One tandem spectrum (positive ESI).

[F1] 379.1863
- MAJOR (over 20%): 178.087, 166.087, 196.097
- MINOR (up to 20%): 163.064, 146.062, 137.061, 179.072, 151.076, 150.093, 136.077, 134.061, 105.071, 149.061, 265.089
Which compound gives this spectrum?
The ion is C19H27N2O6+. RT 3.9 min.

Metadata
Instrument: Thermo Fusion
This injection: material: metabolite standards; run type: standard
Data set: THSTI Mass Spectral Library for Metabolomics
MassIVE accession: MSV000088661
